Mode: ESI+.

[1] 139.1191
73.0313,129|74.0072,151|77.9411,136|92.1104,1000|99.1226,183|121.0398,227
Unassigned. Eluted at 1054 s. CE 53.

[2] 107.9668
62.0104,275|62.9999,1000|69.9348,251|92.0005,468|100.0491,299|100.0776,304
Not annotated. Eluted at 1073 s. CE 53.

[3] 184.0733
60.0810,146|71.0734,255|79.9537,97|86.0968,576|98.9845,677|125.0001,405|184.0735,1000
C5H15NO4P, seen as [M]+; assigned to Phosphocholine, C[N+](C)(C)CCOP(=O)([O-])O. Estimated probability 0.95. Eluted at 1225 s. CE 53.
Chance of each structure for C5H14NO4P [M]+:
- Phosphocholine, C[N+](C)(C)CCOP(=O)([O-])O, p=95%
- none of these, p=5%
Peaks:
- 184.0735 C5H15NO4P+ precursor
- 125.0001 C2H6O4P+ loss of C3H9N
- 98.9845 H4O4P+ loss of C5H11N
- 86.0968 C5H12N+ loss of H3PO4
- 60.0810 C3H10N+ protonated trimethylamine

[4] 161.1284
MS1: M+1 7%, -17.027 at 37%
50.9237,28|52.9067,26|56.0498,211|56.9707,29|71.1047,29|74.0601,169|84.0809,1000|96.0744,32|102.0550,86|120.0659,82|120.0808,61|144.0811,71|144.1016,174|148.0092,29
Ion formula C7H17N2O2+; adduct and structure open. Class: Carboxylic acids and derivatives. Estimated probability 1.00. Eluted at 1105 s. CE 53.
Peaks:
- 144.1016 C7H14NO2+ loss of NH3
- 102.0550 C4H8NO2+ loss of C3H9N
- 84.0809 C5H10N+ loss of C2H7NO2
- 74.0601 C3H8NO+ loss of C4H9NO
- 56.0498 C3H6N+ loss of C4H11NO2

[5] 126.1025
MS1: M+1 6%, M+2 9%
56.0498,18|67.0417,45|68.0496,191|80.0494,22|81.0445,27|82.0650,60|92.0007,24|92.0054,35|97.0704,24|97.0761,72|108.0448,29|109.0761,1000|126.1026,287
C6H12N3+; most likely C6H11N3 as [M+H]+. No structure assigned. Class: Organonitrogen compounds. Estimated probability 0.99. Eluted at 1147 s. CE 53.
Peaks:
- 126.1026 C6H12N3+ precursor
- 109.0761 C6H9N2+ loss of NH3
- 97.0761 C5H9N2+ loss of CH3N
- 82.0650 C5H8N+ loss of CH4N2
- 68.0496 C4H6N+ loss of C2H6N2

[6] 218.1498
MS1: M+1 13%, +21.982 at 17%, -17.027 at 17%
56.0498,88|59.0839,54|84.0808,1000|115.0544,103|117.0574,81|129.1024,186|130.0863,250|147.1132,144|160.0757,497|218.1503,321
Ion formula C9H20N3O3+; adduct and structure open. Class: Carboxylic acids and derivatives. Estimated probability 1.00. Eluted at 1099 s. CE 53.
Peaks:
- 218.1503 C9H20N3O3+ precursor
- 147.1132 C6H15N2O2+ loss of C3H5NO
- 130.0863 C6H12NO2+ loss of C3H8N2O
- 129.1024 C6H13N2O+ loss of C3H7NO2
- 84.0808 C5H10N+ loss of C4H10N2O3
- 56.0498 C3H6N+ loss of C6H14N2O3

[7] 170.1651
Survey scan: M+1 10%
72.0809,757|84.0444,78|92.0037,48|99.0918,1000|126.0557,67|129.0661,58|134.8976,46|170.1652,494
Ion formula C9H20N3+; adduct and structure open. Estimated probability 1.00. Eluted at 1089 s. CE 53.
Peaks:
- 170.1652 C9H20N3+ precursor
- 99.0918 C5H11N2+ loss of C4H9N
- 72.0809 C4H10N+ loss of C5H10N2

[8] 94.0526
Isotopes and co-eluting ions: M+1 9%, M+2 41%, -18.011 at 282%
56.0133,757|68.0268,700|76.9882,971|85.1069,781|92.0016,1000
No annotation. Eluted at 1131 s. CE 53.

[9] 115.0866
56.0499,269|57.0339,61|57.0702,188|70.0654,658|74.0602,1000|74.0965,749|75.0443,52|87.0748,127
Ion formula C5H11N2O+; adduct and structure open. Estimated probability 1.00. Eluted at 1070 s. CE 53.
Peaks:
- 74.0602 C3H8NO+ loss of C2H3N
- 70.0654 C4H8N+ loss of CH3NO
- 57.0702 C4H9+ loss of CH2N2O
- 57.0339 C3H5O+ loss of C2H6N2
- 56.0499 C3H6N+ loss of C2H5NO

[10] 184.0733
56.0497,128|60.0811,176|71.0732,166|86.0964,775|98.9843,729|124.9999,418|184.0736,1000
C5H15NO4P, seen as [M]+; assigned to Phosphocholine, C[N+](C)(C)CCOP(=O)([O-])O. Estimated probability 0.95. Eluted at 1247 s. CE 53.
Chance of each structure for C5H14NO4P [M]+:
- Phosphocholine, C[N+](C)(C)CCOP(=O)([O-])O, p=95%
- none of these, p=5%
Peaks:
- 184.0736 C5H15NO4P+ precursor
- 124.9999 C2H6O4P+ loss of C3H9N
- 98.9843 H4O4P+ loss of C5H11N
- 86.0964 C5H12N+ loss of H3PO4
- 60.0811 C3H10N+ protonated trimethylamine
- 56.0497 C3H6N+ loss of C2H9O4P

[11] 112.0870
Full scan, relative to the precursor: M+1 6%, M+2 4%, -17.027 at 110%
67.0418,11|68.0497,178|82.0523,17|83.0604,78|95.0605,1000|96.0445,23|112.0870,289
Putatively Histamine (C5H9N3, [M+H]+): NCCc1c[nH]cn1. Belongs to Organic nitrogen compounds > Organonitrogen compounds. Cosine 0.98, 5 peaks. Eluted at 1211 s. CE 53.
Peaks:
- 112.0870 C5H10N3+ precursor
- 95.0605 C5H7N2+ loss of NH3
- 83.0604 C4H7N2+ loss of CH3N
- 68.0497 C4H6N+ loss of CH4N2

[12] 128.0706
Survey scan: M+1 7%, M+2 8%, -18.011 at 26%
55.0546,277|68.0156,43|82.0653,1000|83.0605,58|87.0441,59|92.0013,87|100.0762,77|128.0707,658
Ion formula C6H10NO2+; adduct and structure open. Estimated probability 1.00. Eluted at 1047 s. CE 53.
Chance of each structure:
- O=C(O)C1=NCCCC1 as [M+H]+, p=31%
- Isoguvacine, O=C(O)C1=CCNCC1 as [M+H]+, p=7%
- O=C(O)C1CCC(O)CN1 as [M+H-H2O]+, p=4%
- 4-Methylene-proline, C=C1CNC(C(=O)O)C1 as [M+H]+, p=4%
- none of these, p=54%
Peaks:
- 128.0707 C6H10NO2+ precursor
- 100.0762 C5H10NO+ loss of CO
- 87.0441 C4H7O2+ loss of C2H3N
- 82.0653 C5H8N+ loss of CH2O2
- 55.0546 C4H7+ loss of C2H3NO2

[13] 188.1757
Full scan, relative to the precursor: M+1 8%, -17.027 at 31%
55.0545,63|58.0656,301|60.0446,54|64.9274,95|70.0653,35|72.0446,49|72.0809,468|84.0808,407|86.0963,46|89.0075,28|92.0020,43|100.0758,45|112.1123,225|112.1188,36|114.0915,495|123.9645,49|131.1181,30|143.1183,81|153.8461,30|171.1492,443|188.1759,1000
[M+H]+ of N8-Acetylspermidine (C9H21N3O); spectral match. CC(O)=NCCCCNCCCN. Class: Organic acids and derivatives / Carboximidic acids and derivatives. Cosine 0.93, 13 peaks. Eluted at 1205 s. CE 53.
Peaks:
- 188.1759 C9H22N3O+ precursor
- 171.1492 C9H19N2O+ loss of NH3
- 143.1183 C7H15N2O+ loss of C2H7N
- 131.1181 C6H15N2O+ from *NCCCCN=C(C)O
- 114.0915 C6H12NO+ from *CCCCN=C(C)O
- 112.1123 C7H14N+ loss of C2H8N2O
- 100.0758 C5H10NO+ from *CCCN=C(C)O
- 84.0808 C5H10N+ loss of C4H12N2O
- 72.0809 C4H10N+ loss of C5H12N2O
- 72.0446 C3H6NO+ loss of C6H16N2
- 70.0653 C4H8N+ loss of C5H14N2O
- 60.0446 C2H6NO+ loss of C7H16N2
- 58.0656 C3H8N+ loss of C6H14N2O
- 55.0545 C4H7+ loss of C5H15N3O

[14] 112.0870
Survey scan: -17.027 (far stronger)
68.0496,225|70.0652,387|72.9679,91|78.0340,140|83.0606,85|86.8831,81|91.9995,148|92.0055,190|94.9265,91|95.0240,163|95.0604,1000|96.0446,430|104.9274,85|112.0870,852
Ion formula C5H10N3+; adduct and structure open. May be an in-source fragment. Estimated probability 1.00. Eluted at 1257 s. CE 53.
Peaks:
- 112.0870 C5H10N3+ precursor
- 95.0604 C5H7N2+ loss of NH3
- 83.0606 C4H7N2+ loss of CH3N
- 70.0652 C4H8N+ loss of CH2N2
- 68.0496 C4H6N+ loss of CH4N2

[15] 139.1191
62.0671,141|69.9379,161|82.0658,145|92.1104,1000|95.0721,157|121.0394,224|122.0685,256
No confident match or formula. Eluted at 1077 s. CE 53.

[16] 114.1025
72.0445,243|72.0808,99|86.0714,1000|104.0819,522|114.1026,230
Ion formula C5H12N3+; adduct and structure open. Estimated probability 0.98. Eluted at 1189 s. CE 53.
Peaks:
- 114.1026 C5H12N3+ precursor
- 86.0714 C3H8N3+ loss of C2H4
- 72.0808 C4H10N+ loss of CH2N2

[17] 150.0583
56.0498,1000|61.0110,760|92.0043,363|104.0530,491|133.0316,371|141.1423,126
No annotation. Eluted at 1173 s. CE 53.

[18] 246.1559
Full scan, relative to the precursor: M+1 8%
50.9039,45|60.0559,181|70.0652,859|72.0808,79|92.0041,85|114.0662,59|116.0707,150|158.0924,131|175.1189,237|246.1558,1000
C9H20N5O3+; most likely C9H19N5O3 as [M+H]+. No structure assigned. Class: Carboxylic acids and derivatives. Estimated probability 0.97. Eluted at 1073 s. CE 53.
Chance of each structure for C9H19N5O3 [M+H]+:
- alanylarginine, CC(N)C(=O)NC(CCCN=C(N)N)C(=O)O, p=7%
- CC(N)C(=O)OC(=O)C(N)CCCN=C(N)N, p=5%
- none of these, p=88%
Peaks:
- 246.1558 C9H20N5O3+ precursor
- 175.1189 C6H15N4O2+ loss of C3H5NO
- 158.0924 C6H12N3O2+ loss of C3H8N2O
- 116.0707 C5H10NO2+ loss of C4H10N4O
- 114.0662 C4H8N3O+ loss of C5H12N2O2
- 72.0808 C4H10N+ loss of C5H10N4O3
- 70.0652 C4H8N+ loss of C5H12N4O3

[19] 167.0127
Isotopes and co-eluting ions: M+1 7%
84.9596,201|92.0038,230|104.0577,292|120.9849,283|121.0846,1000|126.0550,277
Not annotated. Eluted at 1199 s. CE 53.

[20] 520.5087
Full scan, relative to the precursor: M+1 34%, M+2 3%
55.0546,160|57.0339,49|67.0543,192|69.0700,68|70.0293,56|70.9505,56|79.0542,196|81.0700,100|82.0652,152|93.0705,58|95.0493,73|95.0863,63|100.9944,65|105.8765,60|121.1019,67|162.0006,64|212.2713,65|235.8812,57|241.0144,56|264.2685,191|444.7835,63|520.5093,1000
[M+H-H2O]+ of Cer 18:1;O2/16:0, C34H67NO3 (rule-based lipid annotation). Eluted at 1131 s. CE 53.
Peaks:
- 520.5093 C34H66NO2+ precursor
- 264.2685 C18H34N+
- 121.1019 C9H13+
- 95.0863 C7H11+
- 95.0493 C6H7O+
- 93.0705 C7H9+
- 82.0652 C5H8N+
- 81.0700 C6H9+
- 79.0542 C6H7+
- 70.0293 C3H4NO+
- 69.0700 C5H9+
- 67.0543 C5H7+
- 57.0339 C3H5O+
- 55.0546 C4H7+

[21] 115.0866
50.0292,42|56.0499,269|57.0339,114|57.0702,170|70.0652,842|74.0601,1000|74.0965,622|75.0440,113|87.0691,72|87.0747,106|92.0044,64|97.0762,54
Ion formula C5H11N2O+; adduct and structure open. Estimated probability 1.00. Eluted at 1038 s. CE 53.
Peaks:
- 97.0762 C5H9N2+ loss of H2O
- 74.0601 C3H8NO+ loss of C2H3N
- 70.0652 C4H8N+ loss of CH3NO
- 57.0702 C4H9+ loss of CH2N2O
- 57.0339 C3H5O+ loss of C2H6N2
- 56.0499 C3H6N+ loss of C2H5NO

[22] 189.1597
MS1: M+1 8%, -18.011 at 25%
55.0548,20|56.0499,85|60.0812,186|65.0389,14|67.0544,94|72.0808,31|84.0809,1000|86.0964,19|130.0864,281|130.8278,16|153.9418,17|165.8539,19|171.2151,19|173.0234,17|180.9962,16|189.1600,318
Neutral formula C9H20N2O2 ([M+H]+); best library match Nepsilon,nepsilon,nepsilon-trimethyllysine, SMILES C[N+](C)(C)CCCCC(N)C(=O)[O-]. Isomers are not excluded. Class: Carboxylic acids and derivatives. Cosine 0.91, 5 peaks. Eluted at 1037 s. CE 53.
Peaks:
- 189.1600 C9H21N2O2+ precursor
- 130.0864 C6H12NO2+ loss of C3H9N
- 86.0964 C5H12N+ loss of C4H9NO2
- 84.0809 C5H10N+ loss of C4H11NO2
- 67.0544 C5H7+ loss of C4H14N2O2
- 60.0812 C3H10N+ protonated trimethylamine
- 56.0499 C3H6N+ loss of C6H15NO2

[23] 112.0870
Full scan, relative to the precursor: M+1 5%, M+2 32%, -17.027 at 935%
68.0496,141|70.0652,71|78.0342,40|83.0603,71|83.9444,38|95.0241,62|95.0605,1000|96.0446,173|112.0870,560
Ion formula C5H10N3+; adduct and structure open. Class: Organonitrogen compounds. May be an in-source fragment. Estimated probability 1.00. Eluted at 1234 s. CE 53.
Peaks:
- 112.0870 C5H10N3+ precursor
- 95.0605 C5H7N2+ loss of NH3
- 83.0603 C4H7N2+ loss of CH3N
- 70.0652 C4H8N+ loss of CH2N2
- 68.0496 C4H6N+ loss of CH4N2

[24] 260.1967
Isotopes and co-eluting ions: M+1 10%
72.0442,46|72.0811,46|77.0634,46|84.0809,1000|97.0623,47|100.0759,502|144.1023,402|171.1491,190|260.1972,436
C12H26N3O3+; most likely C12H25N3O3 as [M+H]+. No structure assigned. Class: Carboxylic acids and derivatives. Estimated probability 0.99. Eluted at 1038 s. CE 53.
Chance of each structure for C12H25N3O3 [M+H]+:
- CC(=O)NCCCNCCCCNCCC(=O)O (in silico), p=22%
- none of these, p=78%
Peaks:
- 260.1972 C12H26N3O3+ precursor
- 171.1491 C9H19N2O+ loss of C3H7NO2
- 144.1023 C7H14NO2+ loss of C5H12N2O
- 100.0759 C5H10NO+ loss of C7H16N2O2
- 84.0809 C5H10N+ loss of C7H16N2O3
- 72.0811 C4H10N+ loss of C8H16N2O3
- 72.0442 C3H6NO+ loss of C9H20N2O2

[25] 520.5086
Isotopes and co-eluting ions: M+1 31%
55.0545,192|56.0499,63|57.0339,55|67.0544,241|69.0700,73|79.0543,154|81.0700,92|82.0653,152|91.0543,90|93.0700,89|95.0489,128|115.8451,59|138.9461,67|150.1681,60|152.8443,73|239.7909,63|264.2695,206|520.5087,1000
Cer 18:1;O2/16:0, C34H67NO3, [M+H-H2O]+; ceramide by its class-specific fragments. Eluted at 1109 s. CE 53.
Peaks:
- 520.5087 C34H66NO2+ precursor
- 264.2695 C18H34N+
- 95.0489 C6H7O+
- 93.0700 C7H9+
- 91.0543 C7H7+
- 82.0653 C5H8N+
- 81.0700 C6H9+
- 79.0543 C6H7+
- 69.0700 C5H9+
- 67.0544 C5H7+
- 57.0339 C3H5O+
- 56.0499 C3H6N+
- 55.0545 C4H7+

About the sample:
Organism: Mus musculus
Instrument: Thermo Q Exactive Orbitrap
Dose: 3 µg per mouse
Treatment: intracerebroventricular leptin
Time: 4 h after injection
Material: duodenum intestinal content
Sample metadata: treatment group: Leptin; sample source: Intestinal content
Dataset: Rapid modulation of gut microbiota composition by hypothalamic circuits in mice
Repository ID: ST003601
